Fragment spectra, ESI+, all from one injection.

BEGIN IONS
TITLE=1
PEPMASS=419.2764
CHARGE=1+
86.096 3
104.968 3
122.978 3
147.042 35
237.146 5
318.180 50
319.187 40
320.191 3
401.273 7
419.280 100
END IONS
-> Unassigned. Retention time: 306 s.

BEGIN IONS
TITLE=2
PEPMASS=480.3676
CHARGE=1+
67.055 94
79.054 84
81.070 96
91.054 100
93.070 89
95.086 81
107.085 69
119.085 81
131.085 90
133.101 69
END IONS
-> Ion formula C28H50NO5+; adduct and structure open. (p = 0.98). Retention time: 306 s.
Peaks:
- 67.055: C5H7+
- 79.054: C6H7+
- 81.070: C6H9+
- 91.054: C7H7+
- 93.070: C7H9+
- 95.086: C7H11+
- 107.085: C8H11+
- 119.085: C9H11+
- 131.085: C10H11+
- 133.101: C10H13+

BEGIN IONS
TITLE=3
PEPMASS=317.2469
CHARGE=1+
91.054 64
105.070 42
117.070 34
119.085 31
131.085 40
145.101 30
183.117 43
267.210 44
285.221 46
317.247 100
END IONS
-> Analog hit: FA 20:4;O | [M+H-H2O]+ | delta +14.0157 | +CH2. (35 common, 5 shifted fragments) That gives C21H33O2+. Suggests one more CH2 (methylated form or homolog). The link is tentative. Retention time: 307 s.
Peaks:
- 91.054: C7H7+
- 105.070: C8H9+
- 117.070: C9H9+
- 119.085: C9H11+
- 131.085: C10H11+
- 145.101: C11H13+
- 267.210: C20H27+ (loss of CH6O2)
- 285.221: C20H29O+ (loss of CH4O)
- 317.247: precursor

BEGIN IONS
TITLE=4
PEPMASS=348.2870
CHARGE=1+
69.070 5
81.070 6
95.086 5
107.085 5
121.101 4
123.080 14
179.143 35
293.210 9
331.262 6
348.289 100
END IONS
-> Ion formula C22H38NO2+; adduct and structure open. (p = 0.99). Retention time: 307 s.
Peaks:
- 69.070: C5H9+
- 81.070: C6H9+
- 95.086: C7H11+
- 107.085: C8H11+
- 121.101: C9H13+
- 123.080: C8H11O+
- 179.143: C12H19O+
- 331.262: C22H35O2+ (loss of NH3)
- 348.289: precursor

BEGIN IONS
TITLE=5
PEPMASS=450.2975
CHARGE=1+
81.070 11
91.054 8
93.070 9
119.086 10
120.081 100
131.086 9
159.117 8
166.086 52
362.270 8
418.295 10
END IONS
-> Tentative: FA 20:5 amide of phenylalanine (C29H39NO3, [M+H]+). (N-acyl amide). Retention time: 308 s.
Peaks:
- 81.070: C6H9+
- 91.054: C7H7+
- 93.070: C7H9+
- 119.086: C9H11+
- 120.081: C8H10N+
- 131.086: C10H11+
- 159.117: C12H15+
- 166.086: C9H12NO2+

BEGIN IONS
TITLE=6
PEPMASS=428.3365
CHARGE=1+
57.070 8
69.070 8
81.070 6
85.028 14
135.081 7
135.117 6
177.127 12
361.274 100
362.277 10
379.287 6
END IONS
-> C24H46NO5+; most likely C24H42O5 as [M+NH4]+. No structure assigned. (p = 0.94). Retention time: 309 s.
Peaks:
- 57.070: C4H9+
- 69.070: C5H9+
- 81.070: C6H9+
- 85.028: C4H5O2+
- 135.081: C9H11O+
- 135.117: C10H15+
- 177.127: C12H17O+
- 361.274: C23H37O3+ (loss of CH9NO2)

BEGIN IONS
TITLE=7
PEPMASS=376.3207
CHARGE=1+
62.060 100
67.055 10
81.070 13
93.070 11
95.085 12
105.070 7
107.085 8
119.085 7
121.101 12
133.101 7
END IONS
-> Fragments are those of a N-acylethanolamine. Mass fits NAE 22:4, C24H41NO2, as [M+H]+. The chain is known only by its carbons and double bonds. Retention time: 309 s.
Peaks:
- 62.060: C2H8NO+
- 67.055: C5H7+
- 81.070: C6H9+
- 93.070: C7H9+
- 95.085: C7H11+
- 105.070: C8H9+
- 107.085: C8H11+
- 119.085: C9H11+
- 121.101: C9H13+
- 133.101: C10H13+

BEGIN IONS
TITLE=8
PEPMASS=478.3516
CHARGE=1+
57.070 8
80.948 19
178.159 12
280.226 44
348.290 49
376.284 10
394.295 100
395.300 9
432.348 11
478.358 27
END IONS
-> Tentative composition C28H48NO5+. (p = 0.89). Retention time: 310 s.
Peaks:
- 57.070: C4H9+
- 178.159: C12H20N+
- 280.226: C17H30NO2+
- 348.290: C22H38NO2+
- 376.284: C23H38NO3+
- 394.295: C23H40NO4+ (loss of C5H8O)
- 432.348: C27H46NO3+ (loss of CH2O2)
- 478.358: precursor

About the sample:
Source given for the study: environmental samples
Acquired on: Q Exactive
Preparation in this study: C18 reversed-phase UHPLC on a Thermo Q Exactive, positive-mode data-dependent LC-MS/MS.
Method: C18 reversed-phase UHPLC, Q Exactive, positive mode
Dataset: EMP 500 Metabolomics
